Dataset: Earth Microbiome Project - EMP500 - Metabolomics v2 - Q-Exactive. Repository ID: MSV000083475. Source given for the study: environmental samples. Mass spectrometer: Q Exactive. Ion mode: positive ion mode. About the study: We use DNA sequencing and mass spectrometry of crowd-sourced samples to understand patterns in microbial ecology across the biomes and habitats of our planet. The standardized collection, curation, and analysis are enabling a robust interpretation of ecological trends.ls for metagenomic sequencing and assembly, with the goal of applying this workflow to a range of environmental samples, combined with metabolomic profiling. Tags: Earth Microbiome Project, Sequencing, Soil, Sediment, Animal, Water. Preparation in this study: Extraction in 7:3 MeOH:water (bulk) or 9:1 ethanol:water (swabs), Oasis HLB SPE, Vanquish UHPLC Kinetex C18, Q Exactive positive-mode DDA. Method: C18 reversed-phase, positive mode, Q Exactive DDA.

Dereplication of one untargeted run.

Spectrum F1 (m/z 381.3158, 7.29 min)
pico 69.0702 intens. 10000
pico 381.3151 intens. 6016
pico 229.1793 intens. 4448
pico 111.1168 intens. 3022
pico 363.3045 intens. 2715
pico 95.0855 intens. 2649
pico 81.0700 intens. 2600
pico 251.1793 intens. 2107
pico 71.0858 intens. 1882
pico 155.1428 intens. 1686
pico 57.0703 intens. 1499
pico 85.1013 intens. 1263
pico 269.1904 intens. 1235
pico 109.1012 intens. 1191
Ion formula C27H41O+; adduct and structure open. Likely class: Steroids and steroid derivatives. Estimated probability 1.00.
Peaks:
- 381.3151 = C27H41O+ (precursor)
- 363.3045 = C27H39+ loss of H2O
- 269.1904 = C19H25O+
- 251.1793 = C19H23+
- 155.1428 = C10H19O+
- 111.1168 = C8H15+
- 109.1012 = C8H13+
- 95.0855 = C7H11+
- 85.1013 = C6H13+
- 81.0700 = C6H9+
- 71.0858 = C5H11+
- 69.0702 = C5H9+
- 57.0703 = C4H9+

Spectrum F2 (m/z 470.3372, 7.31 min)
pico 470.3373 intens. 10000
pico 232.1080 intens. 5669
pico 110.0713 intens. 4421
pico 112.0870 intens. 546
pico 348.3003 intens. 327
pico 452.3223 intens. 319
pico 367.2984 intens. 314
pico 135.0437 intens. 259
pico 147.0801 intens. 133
Ion C28H44N3O3+, likely [M+H]+ of C28H43N3O3; structure open. Estimated probability 0.87.
Peaks:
- 470.3373 = C28H44N3O3+ (precursor)
- 348.3003 = C21H38N3O+
- 232.1080 = C12H14N3O2+
- 135.0437 = C8H7O2+
- 112.0870 = C5H10N3+
- 110.0713 = C5H8N3+
Structure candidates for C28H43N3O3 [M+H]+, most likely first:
- CCCCCCCCCCCCCCCC(=O)NC(Cc1cnc[nH]1)C(=O)Oc1ccccc1 (in silico) (0.11)
- other (0.89)

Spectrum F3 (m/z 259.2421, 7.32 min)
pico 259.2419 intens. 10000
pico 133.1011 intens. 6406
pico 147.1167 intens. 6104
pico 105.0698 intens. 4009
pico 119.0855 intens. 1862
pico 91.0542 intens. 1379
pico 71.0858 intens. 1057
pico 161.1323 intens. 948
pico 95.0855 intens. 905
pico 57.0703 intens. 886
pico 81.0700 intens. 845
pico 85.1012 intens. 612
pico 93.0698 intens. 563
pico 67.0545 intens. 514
Ion formula C19H31+; adduct and structure open. Estimated probability 1.00.
Peaks:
- 259.2419 = C19H31+ (precursor)
- 161.1323 = C12H17+ loss of C7H14
- 147.1167 = C11H15+
- 133.1011 = C10H13+
- 119.0855 = C9H11+
- 105.0698 = C8H9+
- 95.0855 = C7H11+
- 93.0698 = C7H9+
- 91.0542 = C7H7+
- 85.1012 = C6H13+
- 81.0700 = C6H9+
- 71.0858 = C5H11+
- 67.0545 = C5H7+
- 57.0703 = C4H9+

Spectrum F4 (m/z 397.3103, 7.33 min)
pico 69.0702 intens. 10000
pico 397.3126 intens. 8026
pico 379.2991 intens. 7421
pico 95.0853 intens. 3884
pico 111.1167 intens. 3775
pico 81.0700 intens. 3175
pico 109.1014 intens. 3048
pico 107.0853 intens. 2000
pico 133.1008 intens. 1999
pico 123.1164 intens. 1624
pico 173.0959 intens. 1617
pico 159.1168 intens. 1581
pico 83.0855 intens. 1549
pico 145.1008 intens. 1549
Ion formula C27H41O2+; adduct and structure open. Likely class: Steroids and steroid derivatives. Estimated probability 1.00.
Peaks:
- 397.3126 = C27H41O2+ (precursor)
- 379.2991 = C27H39O+ loss of H2O
- 173.0959 = C12H13O+
- 159.1168 = C12H15+
- 145.1008 = C11H13+
- 133.1008 = C10H13+
- 123.1164 = C9H15+
- 111.1167 = C8H15+
- 109.1014 = C8H13+
- 107.0853 = C8H11+
- 95.0853 = C7H11+
- 83.0855 = C6H11+
- 81.0700 = C6H9+
- 69.0702 = C5H9+

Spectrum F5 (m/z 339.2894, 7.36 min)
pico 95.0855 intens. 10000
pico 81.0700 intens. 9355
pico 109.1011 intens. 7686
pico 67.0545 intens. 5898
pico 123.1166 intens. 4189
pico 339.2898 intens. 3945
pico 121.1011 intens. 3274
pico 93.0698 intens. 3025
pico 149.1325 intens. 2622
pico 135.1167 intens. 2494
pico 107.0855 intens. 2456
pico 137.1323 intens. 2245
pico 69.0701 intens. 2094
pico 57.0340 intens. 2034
Ion formula C21H39O3+; adduct and structure open. Likely class: Glycerolipids. Estimated probability 1.00.
Peaks:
- 339.2898 = C21H39O3+ (precursor)
- 149.1325 = C11H17+
- 137.1323 = C10H17+
- 135.1167 = C10H15+
- 123.1166 = C9H15+
- 121.1011 = C9H13+
- 109.1011 = C8H13+
- 107.0855 = C8H11+
- 95.0855 = C7H11+
- 93.0698 = C7H9+
- 81.0700 = C6H9+
- 69.0701 = C5H9+
- 67.0545 = C5H7+
- 57.0340 = C3H5O+

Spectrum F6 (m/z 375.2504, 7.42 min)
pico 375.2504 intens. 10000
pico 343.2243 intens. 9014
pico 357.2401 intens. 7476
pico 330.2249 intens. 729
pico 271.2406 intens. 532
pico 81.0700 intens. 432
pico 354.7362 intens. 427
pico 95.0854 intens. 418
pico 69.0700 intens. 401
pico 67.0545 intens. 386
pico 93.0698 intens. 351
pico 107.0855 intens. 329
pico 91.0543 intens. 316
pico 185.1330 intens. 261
Ion C21H36NaO4+, likely [M+Na]+ of C21H36O4; structure open. Estimated probability 0.95.
Peaks:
- 375.2504 = C21H36NaO4+ (precursor)
- 357.2401 = C21H34NaO3+ loss of H2O
- 343.2243 = C20H32NaO3+ loss of CH4O
- 95.0854 = C7H11+
- 81.0700 = C6H9+
- 69.0700 = C5H9+
- 67.0545 = C5H7+

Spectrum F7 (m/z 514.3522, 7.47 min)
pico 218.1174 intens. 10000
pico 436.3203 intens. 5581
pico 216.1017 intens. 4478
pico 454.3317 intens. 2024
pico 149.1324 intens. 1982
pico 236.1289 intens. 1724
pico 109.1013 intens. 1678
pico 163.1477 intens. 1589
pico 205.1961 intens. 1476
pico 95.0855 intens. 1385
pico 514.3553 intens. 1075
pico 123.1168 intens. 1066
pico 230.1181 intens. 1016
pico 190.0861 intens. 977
Ion formula C31H48NO5+; adduct and structure open. Estimated probability 1.00.
Peaks:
- 514.3553 = C31H48NO5+ (precursor)
- 454.3317 = C29H44NO3+ loss of C2H4O2
- 436.3203 = C29H42NO2+ loss of C2H6O3
- 236.1289 = C13H18NO3+
- 230.1181 = C14H16NO2+
- 218.1174 = C13H16NO2+
- 216.1017 = C13H14NO2+
- 190.0861 = C11H12NO2+
- 163.1477 = C12H19+
- 149.1324 = C11H17+
- 123.1168 = C9H15+
- 109.1013 = C8H13+
- 95.0855 = C7H11+

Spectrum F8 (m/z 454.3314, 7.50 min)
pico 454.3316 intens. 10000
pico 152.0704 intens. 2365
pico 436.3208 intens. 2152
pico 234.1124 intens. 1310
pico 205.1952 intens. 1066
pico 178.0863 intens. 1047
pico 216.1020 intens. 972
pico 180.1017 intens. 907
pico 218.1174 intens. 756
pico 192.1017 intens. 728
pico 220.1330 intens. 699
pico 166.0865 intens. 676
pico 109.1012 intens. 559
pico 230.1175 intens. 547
Ion formula C29H44NO3+; adduct and structure open. Estimated probability 0.99.
Peaks:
- 454.3316 = C29H44NO3+ (precursor)
- 436.3208 = C29H42NO2+ loss of H2O
- 234.1124 = C13H16NO3+
- 230.1175 = C14H16NO2+
- 220.1330 = C13H18NO2+
- 218.1174 = C13H16NO2+
- 216.1020 = C13H14NO2+
- 205.1952 = C15H25+
- 192.1017 = C11H14NO2+
- 180.1017 = C10H14NO2+
- 178.0863 = C10H12NO2+
- 166.0865 = C9H12NO2+
- 152.0704 = C8H10NO2+
- 109.1012 = C8H13+

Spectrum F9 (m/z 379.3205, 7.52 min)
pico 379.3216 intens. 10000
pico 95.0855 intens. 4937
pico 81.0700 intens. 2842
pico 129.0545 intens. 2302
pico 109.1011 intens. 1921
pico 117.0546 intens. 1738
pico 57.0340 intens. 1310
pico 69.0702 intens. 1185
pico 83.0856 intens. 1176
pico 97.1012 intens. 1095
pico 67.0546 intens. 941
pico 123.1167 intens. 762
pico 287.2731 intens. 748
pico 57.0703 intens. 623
Tentative composition C24H43O3+. Estimated probability 0.90.
Peaks:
- 379.3216 = C24H43O3+ (precursor)
- 287.2731 = C21H35+ loss of C3H8O3
- 129.0545 = C6H9O3+
- 123.1167 = C9H15+
- 117.0546 = C5H9O3+
- 109.1011 = C8H13+
- 97.1012 = C7H13+
- 95.0855 = C7H11+
- 83.0856 = C6H11+
- 81.0700 = C6H9+
- 69.0702 = C5H9+
- 67.0546 = C5H7+
- 57.0703 = C4H9+
- 57.0340 = C3H5O+

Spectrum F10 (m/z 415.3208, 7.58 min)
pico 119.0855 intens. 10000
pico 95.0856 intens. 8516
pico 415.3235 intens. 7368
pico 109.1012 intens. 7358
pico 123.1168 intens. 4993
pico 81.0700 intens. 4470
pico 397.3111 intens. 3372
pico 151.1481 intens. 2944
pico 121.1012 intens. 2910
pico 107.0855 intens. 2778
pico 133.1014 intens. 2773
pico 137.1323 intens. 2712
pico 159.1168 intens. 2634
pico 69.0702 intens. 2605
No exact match. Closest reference: 24-oxocholesterol (LMST01010133), CC(C)C(=O)CCC(C)C1CCC2C3CC=C4CC(O)CCC4(C)C3CCC12C ([M+H-H2O]+ 383.3308), shifted by +31.9898 (+O2). That gives C27H43O3+. The formula is firmer than the structure.
Peaks:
- 415.3235 = C27H43O3+ (precursor)
- 397.3111 = C27H41O2+ loss of H2O
- 159.1168 = C12H15+
- 137.1323 = C10H17+
- 133.1014 = C10H13+
- 123.1168 = C9H15+
- 121.1012 = C9H13+
- 119.0855 = C9H11+
- 109.1012 = C8H13+
- 107.0855 = C8H11+
- 95.0856 = C7H11+
- 81.0700 = C6H9+
- 69.0702 = C5H9+

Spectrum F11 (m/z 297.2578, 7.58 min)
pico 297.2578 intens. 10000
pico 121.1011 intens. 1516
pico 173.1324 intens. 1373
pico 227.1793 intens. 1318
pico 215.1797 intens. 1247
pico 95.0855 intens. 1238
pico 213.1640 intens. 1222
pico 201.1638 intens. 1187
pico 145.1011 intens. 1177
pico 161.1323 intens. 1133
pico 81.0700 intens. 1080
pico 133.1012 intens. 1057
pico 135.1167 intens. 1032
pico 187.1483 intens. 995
Ion formula C22H33+; adduct and structure open. Estimated probability 0.92.
Peaks:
- 297.2578 = C22H33+ (precursor)
- 227.1793 = C17H23+ loss of C5H10
- 215.1797 = C16H23+ loss of C6H10
- 213.1640 = C16H21+ loss of C6H12
- 201.1638 = C15H21+ loss of C7H12
- 187.1483 = C14H19+
- 173.1324 = C13H17+
- 161.1323 = C12H17+
- 145.1011 = C11H13+
- 135.1167 = C10H15+
- 133.1012 = C10H13+
- 121.1011 = C9H13+
- 95.0855 = C7H11+
- 81.0700 = C6H9+

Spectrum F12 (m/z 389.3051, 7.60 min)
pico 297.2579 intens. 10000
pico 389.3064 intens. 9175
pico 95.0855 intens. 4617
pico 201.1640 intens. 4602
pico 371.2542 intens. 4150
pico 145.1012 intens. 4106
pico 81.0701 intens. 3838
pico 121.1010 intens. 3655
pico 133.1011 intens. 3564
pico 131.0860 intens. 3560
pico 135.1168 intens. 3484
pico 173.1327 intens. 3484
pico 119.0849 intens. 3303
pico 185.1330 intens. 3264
Ion formula C25H41O3+; adduct and structure open. Estimated probability 1.00.
Peaks:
- 389.3064 = C25H41O3+ (precursor)
- 297.2579 = C22H33+ loss of C3H8O3
- 201.1640 = C15H21+
- 185.1330 = C14H17+
- 173.1327 = C13H17+
- 145.1012 = C11H13+
- 135.1168 = C10H15+
- 133.1011 = C10H13+
- 131.0860 = C10H11+
- 121.1010 = C9H13+
- 119.0849 = C9H11+
- 95.0855 = C7H11+
- 81.0701 = C6H9+

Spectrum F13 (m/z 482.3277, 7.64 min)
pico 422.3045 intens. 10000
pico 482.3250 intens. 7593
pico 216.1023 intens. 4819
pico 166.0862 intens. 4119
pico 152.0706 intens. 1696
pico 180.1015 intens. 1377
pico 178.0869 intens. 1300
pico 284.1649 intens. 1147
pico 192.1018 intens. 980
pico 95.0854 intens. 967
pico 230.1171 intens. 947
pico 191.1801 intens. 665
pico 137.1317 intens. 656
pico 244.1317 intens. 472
Ion formula C30H44NO4+; adduct and structure open. Estimated probability 0.93.
Peaks:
- 482.3250 = C30H44NO4+ (precursor)
- 422.3045 = C28H40NO2+ loss of C2H4O2
- 284.1649 = C18H22NO2+
- 230.1171 = C14H16NO2+
- 216.1023 = C13H14NO2+
- 192.1018 = C11H14NO2+
- 191.1801 = C14H23+
- 180.1015 = C10H14NO2+
- 178.0869 = C10H12NO2+
- 166.0862 = C9H12NO2+
- 152.0706 = C8H10NO2+
- 137.1317 = C10H17+
- 95.0854 = C7H11+

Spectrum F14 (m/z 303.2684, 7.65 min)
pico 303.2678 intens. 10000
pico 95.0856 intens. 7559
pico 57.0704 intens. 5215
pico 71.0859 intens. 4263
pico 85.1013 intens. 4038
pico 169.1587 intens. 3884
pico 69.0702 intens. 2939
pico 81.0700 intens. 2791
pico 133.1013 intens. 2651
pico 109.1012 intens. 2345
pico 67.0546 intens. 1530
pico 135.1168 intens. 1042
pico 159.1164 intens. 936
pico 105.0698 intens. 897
Ion formula C21H35O+; adduct and structure open. Estimated probability 0.99.
Peaks:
- 303.2678 = C21H35O+ (precursor)
- 169.1587 = C11H21O+
- 159.1164 = C12H15+
- 135.1168 = C10H15+
- 133.1013 = C10H13+
- 109.1012 = C8H13+
- 105.0698 = C8H9+
- 95.0856 = C7H11+
- 85.1013 = C6H13+
- 81.0700 = C6H9+
- 71.0859 = C5H11+
- 69.0702 = C5H9+
- 67.0546 = C5H7+
- 57.0704 = C4H9+

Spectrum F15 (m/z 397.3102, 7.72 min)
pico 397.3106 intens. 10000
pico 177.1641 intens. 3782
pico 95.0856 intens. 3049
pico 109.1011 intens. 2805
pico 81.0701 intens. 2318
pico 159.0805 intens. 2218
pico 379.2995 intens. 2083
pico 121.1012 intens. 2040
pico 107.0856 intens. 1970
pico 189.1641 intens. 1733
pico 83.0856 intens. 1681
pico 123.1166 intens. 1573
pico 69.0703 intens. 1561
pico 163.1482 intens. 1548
Ion formula C27H41O2+; adduct and structure open. Estimated probability 1.00.
Peaks:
- 397.3106 = C27H41O2+ (precursor)
- 379.2995 = C27H39O+ loss of H2O
- 189.1641 = C14H21+
- 177.1641 = C13H21+
- 163.1482 = C12H19+
- 159.0805 = C11H11O+
- 123.1166 = C9H15+
- 121.1012 = C9H13+
- 109.1011 = C8H13+
- 107.0856 = C8H11+
- 95.0856 = C7H11+
- 83.0856 = C6H11+
- 81.0701 = C6H9+
- 69.0703 = C5H9+

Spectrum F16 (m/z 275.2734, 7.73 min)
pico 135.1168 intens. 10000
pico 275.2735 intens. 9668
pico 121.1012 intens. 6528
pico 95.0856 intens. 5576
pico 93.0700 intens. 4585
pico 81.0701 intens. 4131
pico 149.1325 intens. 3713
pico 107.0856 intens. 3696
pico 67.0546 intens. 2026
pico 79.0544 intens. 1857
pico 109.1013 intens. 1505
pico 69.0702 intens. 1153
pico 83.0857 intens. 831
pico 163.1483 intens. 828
Ion formula C20H35+; adduct and structure open. Estimated probability 1.00.
Peaks:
- 275.2735 = C20H35+ (precursor)
- 163.1483 = C12H19+
- 149.1325 = C11H17+
- 135.1168 = C10H15+
- 121.1012 = C9H13+
- 109.1013 = C8H13+
- 107.0856 = C8H11+
- 95.0856 = C7H11+
- 93.0700 = C7H9+
- 83.0857 = C6H11+
- 81.0701 = C6H9+
- 79.0544 = C6H7+
- 69.0702 = C5H9+
- 67.0546 = C5H7+

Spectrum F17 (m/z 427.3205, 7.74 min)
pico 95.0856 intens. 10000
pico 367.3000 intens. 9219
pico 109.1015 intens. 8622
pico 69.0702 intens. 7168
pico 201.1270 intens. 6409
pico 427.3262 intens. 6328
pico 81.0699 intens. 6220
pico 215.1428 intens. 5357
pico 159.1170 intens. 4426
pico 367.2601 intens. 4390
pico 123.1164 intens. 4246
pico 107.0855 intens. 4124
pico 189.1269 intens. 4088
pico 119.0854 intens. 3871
Ion formula C28H43O3+; adduct and structure open. Estimated probability 0.99.
Peaks:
- 367.3000 = C26H39O+ loss of C2H4O2
- 215.1428 = C15H19O+
- 201.1270 = C14H17O+
- 189.1269 = C13H17O+
- 159.1170 = C12H15+
- 123.1164 = C9H15+
- 119.0854 = C9H11+
- 109.1015 = C8H13+
- 107.0855 = C8H11+
- 95.0856 = C7H11+
- 81.0699 = C6H9+
- 69.0702 = C5H9+

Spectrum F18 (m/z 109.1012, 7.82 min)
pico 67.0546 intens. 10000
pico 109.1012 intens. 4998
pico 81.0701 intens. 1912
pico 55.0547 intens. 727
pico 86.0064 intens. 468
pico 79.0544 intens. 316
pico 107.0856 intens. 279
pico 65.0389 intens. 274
Ion formula C8H13+; adduct and structure open. Estimated probability 1.00.
Peaks:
- 109.1012 = C8H13+ (precursor)
- 81.0701 = C6H9+ loss of C2H4
- 67.0546 = C5H7+ loss of C3H6
- 55.0547 = C4H7+ loss of C4H6

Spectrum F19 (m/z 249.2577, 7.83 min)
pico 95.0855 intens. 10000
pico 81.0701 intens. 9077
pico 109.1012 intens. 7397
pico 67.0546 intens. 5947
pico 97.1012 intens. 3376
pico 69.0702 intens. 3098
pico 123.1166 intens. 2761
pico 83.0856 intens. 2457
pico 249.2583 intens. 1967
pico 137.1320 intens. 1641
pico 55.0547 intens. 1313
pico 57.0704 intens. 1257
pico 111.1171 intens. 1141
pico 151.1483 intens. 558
Ion formula C18H33+; adduct and structure open. Estimated probability 1.00.
Peaks:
- 249.2583 = C18H33+ (precursor)
- 151.1483 = C11H19+ loss of C7H14
- 137.1320 = C10H17+
- 123.1166 = C9H15+
- 111.1171 = C8H15+
- 109.1012 = C8H13+
- 97.1012 = C7H13+
- 95.0855 = C7H11+
- 83.0856 = C6H11+
- 81.0701 = C6H9+
- 69.0702 = C5H9+
- 67.0546 = C5H7+
- 57.0704 = C4H9+
- 55.0547 = C4H7+

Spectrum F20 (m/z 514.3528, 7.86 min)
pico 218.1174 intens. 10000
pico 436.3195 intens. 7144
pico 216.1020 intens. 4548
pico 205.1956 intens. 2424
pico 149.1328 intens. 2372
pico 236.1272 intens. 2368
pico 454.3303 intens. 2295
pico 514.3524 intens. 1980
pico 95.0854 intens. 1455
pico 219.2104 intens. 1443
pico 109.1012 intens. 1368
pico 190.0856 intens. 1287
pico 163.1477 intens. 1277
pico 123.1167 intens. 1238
Ion formula C31H48NO5+; adduct and structure open. Estimated probability 1.00.
Peaks:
- 514.3524 = C31H48NO5+ (precursor)
- 454.3303 = C29H44NO3+ loss of C2H4O2
- 436.3195 = C29H42NO2+ loss of C2H6O3
- 236.1272 = C13H18NO3+
- 219.2104 = C16H27+
- 218.1174 = C13H16NO2+
- 216.1020 = C13H14NO2+
- 205.1956 = C15H25+
- 190.0856 = C11H12NO2+
- 163.1477 = C12H19+
- 149.1328 = C11H17+
- 123.1167 = C9H15+
- 109.1012 = C8H13+
- 95.0854 = C7H11+

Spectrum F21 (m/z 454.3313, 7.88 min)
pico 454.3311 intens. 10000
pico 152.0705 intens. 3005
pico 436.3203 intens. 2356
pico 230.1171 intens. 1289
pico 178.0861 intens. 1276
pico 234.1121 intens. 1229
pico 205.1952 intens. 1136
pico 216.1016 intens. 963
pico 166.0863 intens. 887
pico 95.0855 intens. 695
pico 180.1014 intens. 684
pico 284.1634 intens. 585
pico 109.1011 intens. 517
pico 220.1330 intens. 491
Ion formula C29H44NO3+; adduct and structure open. Estimated probability 0.99.
Peaks:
- 454.3311 = C29H44NO3+ (precursor)
- 436.3203 = C29H42NO2+ loss of H2O
- 284.1634 = C18H22NO2+
- 234.1121 = C13H16NO3+
- 230.1171 = C14H16NO2+
- 220.1330 = C13H18NO2+
- 216.1016 = C13H14NO2+
- 205.1952 = C15H25+
- 180.1014 = C10H14NO2+
- 178.0861 = C10H12NO2+
- 166.0863 = C9H12NO2+
- 152.0705 = C8H10NO2+
- 109.1011 = C8H13+
- 95.0855 = C7H11+

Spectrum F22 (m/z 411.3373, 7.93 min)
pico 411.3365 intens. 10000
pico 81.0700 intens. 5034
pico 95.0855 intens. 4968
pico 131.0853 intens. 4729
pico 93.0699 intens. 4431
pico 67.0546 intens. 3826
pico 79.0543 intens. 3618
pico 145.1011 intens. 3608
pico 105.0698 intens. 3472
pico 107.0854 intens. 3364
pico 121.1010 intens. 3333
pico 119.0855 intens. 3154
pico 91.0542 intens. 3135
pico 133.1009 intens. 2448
Level 4: C27H42N2O | [M+H]+.
Peaks:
- 411.3365 = C27H43N2O+ (precursor)
- 145.1011 = C11H13+
- 133.1009 = C10H13+
- 131.0853 = C10H11+
- 121.1010 = C9H13+
- 119.0855 = C9H11+
- 107.0854 = C8H11+
- 105.0698 = C8H9+
- 95.0855 = C7H11+
- 93.0699 = C7H9+
- 91.0542 = C7H7+
- 81.0700 = C6H9+
- 79.0543 = C6H7+
- 67.0546 = C5H7+

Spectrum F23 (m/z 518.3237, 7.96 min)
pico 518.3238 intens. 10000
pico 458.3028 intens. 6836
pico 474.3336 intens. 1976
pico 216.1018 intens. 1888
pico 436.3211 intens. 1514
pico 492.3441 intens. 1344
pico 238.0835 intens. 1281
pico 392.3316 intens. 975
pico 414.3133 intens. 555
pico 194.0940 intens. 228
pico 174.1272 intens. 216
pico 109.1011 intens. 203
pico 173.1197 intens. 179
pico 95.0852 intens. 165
Ion C31H45NNaO4+, likely [M+Na]+ of C31H45NO4; structure open. Estimated probability 0.94.
Peaks:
- 518.3238 = C31H45NNaO4+ (precursor)
- 474.3336 = C30H45NNaO2+ loss of CO2
- 458.3028 = C29H41NNaO2+ loss of C2H4O2
- 436.3211 = C29H42NO2+ loss of C2H3NaO2
- 414.3133 = C28H41NNa+
- 392.3316 = C28H42N+
- 238.0835 = C13H13NNaO2+
- 216.1018 = C13H14NO2+

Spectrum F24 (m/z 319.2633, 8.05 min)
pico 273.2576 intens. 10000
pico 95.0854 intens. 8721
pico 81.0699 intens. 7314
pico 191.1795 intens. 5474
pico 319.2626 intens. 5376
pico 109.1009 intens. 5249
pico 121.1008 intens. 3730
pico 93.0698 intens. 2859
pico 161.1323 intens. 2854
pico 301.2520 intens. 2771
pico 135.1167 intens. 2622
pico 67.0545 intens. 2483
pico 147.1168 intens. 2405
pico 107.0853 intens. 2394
Ion formula C21H35O2+; adduct and structure open. Estimated probability 0.99.
Peaks:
- 319.2626 = C21H35O2+ (precursor)
- 301.2520 = C21H33O+ loss of H2O
- 273.2576 = C20H33+ loss of CH2O2
- 191.1795 = C14H23+
- 161.1323 = C12H17+
- 147.1168 = C11H15+
- 135.1167 = C10H15+
- 121.1008 = C9H13+
- 109.1009 = C8H13+
- 107.0853 = C8H11+
- 95.0854 = C7H11+
- 93.0698 = C7H9+
- 81.0699 = C6H9+
- 67.0545 = C5H7+

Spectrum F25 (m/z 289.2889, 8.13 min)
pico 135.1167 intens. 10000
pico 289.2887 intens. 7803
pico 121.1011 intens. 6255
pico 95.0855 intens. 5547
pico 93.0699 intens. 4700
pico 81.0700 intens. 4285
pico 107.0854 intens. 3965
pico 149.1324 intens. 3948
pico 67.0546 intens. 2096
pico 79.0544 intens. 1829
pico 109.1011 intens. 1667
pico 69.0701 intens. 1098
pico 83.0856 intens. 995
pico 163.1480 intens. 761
Ion formula C21H37+; adduct and structure open. Estimated probability 1.00.
Peaks:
- 289.2887 = C21H37+ (precursor)
- 163.1480 = C12H19+
- 149.1324 = C11H17+
- 135.1167 = C10H15+
- 121.1011 = C9H13+
- 109.1011 = C8H13+
- 107.0854 = C8H11+
- 95.0855 = C7H11+
- 93.0699 = C7H9+
- 83.0856 = C6H11+
- 81.0700 = C6H9+
- 79.0544 = C6H7+
- 69.0701 = C5H9+
- 67.0546 = C5H7+

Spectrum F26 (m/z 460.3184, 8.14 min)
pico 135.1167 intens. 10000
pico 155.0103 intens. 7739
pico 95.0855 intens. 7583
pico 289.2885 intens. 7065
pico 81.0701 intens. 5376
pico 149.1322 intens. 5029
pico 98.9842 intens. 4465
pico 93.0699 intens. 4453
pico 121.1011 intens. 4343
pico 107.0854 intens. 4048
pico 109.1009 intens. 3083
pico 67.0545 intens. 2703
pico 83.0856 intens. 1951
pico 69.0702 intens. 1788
Ion formula C29H43NNaO2+; adduct and structure open. This ion alone may not settle the call. Estimated probability 0.96.
Peaks:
- 289.2885 = C21H37+
- 149.1322 = C11H17+
- 135.1167 = C10H15+
- 121.1011 = C9H13+
- 109.1009 = C8H13+
- 107.0854 = C8H11+
- 95.0855 = C7H11+
- 93.0699 = C7H9+
- 83.0856 = C6H11+
- 81.0701 = C6H9+
- 69.0702 = C5H9+
- 67.0545 = C5H7+

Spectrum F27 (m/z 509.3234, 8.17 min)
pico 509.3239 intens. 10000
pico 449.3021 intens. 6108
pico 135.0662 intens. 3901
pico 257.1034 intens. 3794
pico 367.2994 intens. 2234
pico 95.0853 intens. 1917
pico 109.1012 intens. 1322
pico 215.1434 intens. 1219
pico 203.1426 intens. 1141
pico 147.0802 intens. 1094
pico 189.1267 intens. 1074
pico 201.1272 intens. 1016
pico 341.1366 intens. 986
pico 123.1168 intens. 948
Ion C30H46NaO5+, likely [M+Na]+ of C30H46O5; structure open. Estimated probability 0.96.
Peaks:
- 509.3239 = C30H46NaO5+ (precursor)
- 449.3021 = C28H42NaO3+ loss of C2H4O2
- 367.2994 = C26H39O+
- 341.1366 = C18H22NaO5+
- 215.1434 = C15H19O+
- 203.1426 = C14H19O+
- 201.1272 = C14H17O+
- 189.1267 = C13H17O+
- 147.0802 = C10H11O+
- 123.1168 = C9H15+
- 109.1012 = C8H13+
- 95.0853 = C7H11+

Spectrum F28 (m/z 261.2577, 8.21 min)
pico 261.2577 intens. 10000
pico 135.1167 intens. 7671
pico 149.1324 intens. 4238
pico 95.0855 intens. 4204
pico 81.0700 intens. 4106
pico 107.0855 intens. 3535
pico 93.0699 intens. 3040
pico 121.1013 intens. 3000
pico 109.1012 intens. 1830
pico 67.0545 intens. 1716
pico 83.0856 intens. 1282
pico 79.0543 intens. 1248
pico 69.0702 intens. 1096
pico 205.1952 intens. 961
Ion formula C19H33+; adduct and structure open. Estimated probability 1.00.
Peaks:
- 261.2577 = C19H33+ (precursor)
- 205.1952 = C15H25+ loss of C4H8
- 149.1324 = C11H17+
- 135.1167 = C10H15+
- 121.1013 = C9H13+
- 109.1012 = C8H13+
- 107.0855 = C8H11+
- 95.0855 = C7H11+
- 93.0699 = C7H9+
- 83.0856 = C6H11+
- 81.0700 = C6H9+
- 79.0543 = C6H7+
- 69.0702 = C5H9+
- 67.0545 = C5H7+

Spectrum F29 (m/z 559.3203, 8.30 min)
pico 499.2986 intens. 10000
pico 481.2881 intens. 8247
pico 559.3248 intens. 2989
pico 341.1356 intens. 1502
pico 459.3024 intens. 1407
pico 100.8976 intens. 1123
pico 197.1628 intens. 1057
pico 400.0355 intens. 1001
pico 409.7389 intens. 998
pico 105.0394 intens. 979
Unknown.

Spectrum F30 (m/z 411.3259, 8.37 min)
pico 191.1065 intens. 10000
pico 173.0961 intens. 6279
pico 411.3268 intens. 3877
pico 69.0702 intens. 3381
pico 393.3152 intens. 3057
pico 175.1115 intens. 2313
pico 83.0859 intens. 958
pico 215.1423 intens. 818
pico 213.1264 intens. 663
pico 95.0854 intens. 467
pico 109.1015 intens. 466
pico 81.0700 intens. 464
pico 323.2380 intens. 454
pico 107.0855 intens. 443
Ion formula C28H43O2+; adduct and structure open. Likely class: Steroids and steroid derivatives. Estimated probability 1.00.
Peaks:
- 411.3268 = C28H43O2+ (precursor)
- 393.3152 = C28H41O+ loss of H2O
- 215.1423 = C15H19O+
- 213.1264 = C15H17O+
- 191.1065 = C12H15O2+
- 175.1115 = C12H15O+
- 173.0961 = C12H13O+
- 109.1015 = C8H13+
- 107.0855 = C8H11+
- 95.0854 = C7H11+
- 83.0859 = C6H11+
- 81.0700 = C6H9+
- 69.0702 = C5H9+
Structure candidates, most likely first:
- Ergosterol peroxide, CC(C)C(C)C=CC(C)C1CCC2C1(C)CCC1C23C=CC2(CC(O)CCC12C)OO3 as [M+H-H2O]+ (0.26)
- C=C(CCC(C)C1CCC2C3=C(CCC21C)C1(C)CCC(O)CC1=CC3=O)C(C)C as [M+H]+ (in silico) (0.12)
- other (0.62)

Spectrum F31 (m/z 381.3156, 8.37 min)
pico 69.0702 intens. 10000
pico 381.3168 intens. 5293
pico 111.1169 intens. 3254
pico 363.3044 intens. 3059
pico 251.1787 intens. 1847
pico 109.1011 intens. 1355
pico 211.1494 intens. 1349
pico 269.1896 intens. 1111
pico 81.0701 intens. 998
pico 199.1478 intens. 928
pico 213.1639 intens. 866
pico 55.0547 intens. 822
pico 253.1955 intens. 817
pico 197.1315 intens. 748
Ion formula C27H41O+; adduct and structure open. Likely class: Steroids and steroid derivatives. Estimated probability 1.00.
Peaks:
- 381.3168 = C27H41O+ (precursor)
- 363.3044 = C27H39+ loss of H2O
- 269.1896 = C19H25O+
- 253.1955 = C19H25+
- 251.1787 = C19H23+
- 213.1639 = C16H21+
- 199.1478 = C15H19+
- 197.1315 = C15H17+
- 111.1169 = C8H15+
- 109.1011 = C8H13+
- 81.0701 = C6H9+
- 69.0702 = C5H9+
- 55.0547 = C4H7+

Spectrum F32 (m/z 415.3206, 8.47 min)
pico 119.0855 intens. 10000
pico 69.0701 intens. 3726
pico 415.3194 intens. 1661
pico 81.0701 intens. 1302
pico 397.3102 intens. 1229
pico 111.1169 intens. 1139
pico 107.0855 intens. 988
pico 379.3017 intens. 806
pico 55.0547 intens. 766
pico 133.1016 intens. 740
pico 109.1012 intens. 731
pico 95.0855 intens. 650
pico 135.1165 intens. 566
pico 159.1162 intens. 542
Ion formula C27H43O3+; adduct and structure open. Likely class: Steroids and steroid derivatives. Estimated probability 1.00.
Peaks:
- 415.3194 = C27H43O3+ (precursor)
- 397.3102 = C27H41O2+ loss of H2O
- 159.1162 = C12H15+
- 135.1165 = C10H15+
- 133.1016 = C10H13+
- 119.0855 = C9H11+
- 111.1169 = C8H15+
- 109.1012 = C8H13+
- 107.0855 = C8H11+
- 95.0855 = C7H11+
- 81.0701 = C6H9+
- 69.0701 = C5H9+
- 55.0547 = C4H7+

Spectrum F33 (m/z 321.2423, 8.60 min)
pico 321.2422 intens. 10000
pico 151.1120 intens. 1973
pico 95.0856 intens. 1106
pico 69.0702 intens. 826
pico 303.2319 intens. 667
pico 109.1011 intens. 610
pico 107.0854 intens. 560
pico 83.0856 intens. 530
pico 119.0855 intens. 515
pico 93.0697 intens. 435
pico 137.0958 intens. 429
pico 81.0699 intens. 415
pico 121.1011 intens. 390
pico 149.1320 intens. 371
Ion formula C20H33O3+; adduct and structure open. Estimated probability 1.00.
Peaks:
- 321.2422 = C20H33O3+ (precursor)
- 303.2319 = C20H31O2+ loss of H2O
- 151.1120 = C10H15O+
- 149.1320 = C11H17+
- 137.0958 = C9H13O+
- 121.1011 = C9H13+
- 119.0855 = C9H11+
- 109.1011 = C8H13+
- 107.0854 = C8H11+
- 95.0856 = C7H11+
- 93.0697 = C7H9+
- 83.0856 = C6H11+
- 81.0699 = C6H9+
- 69.0702 = C5H9+
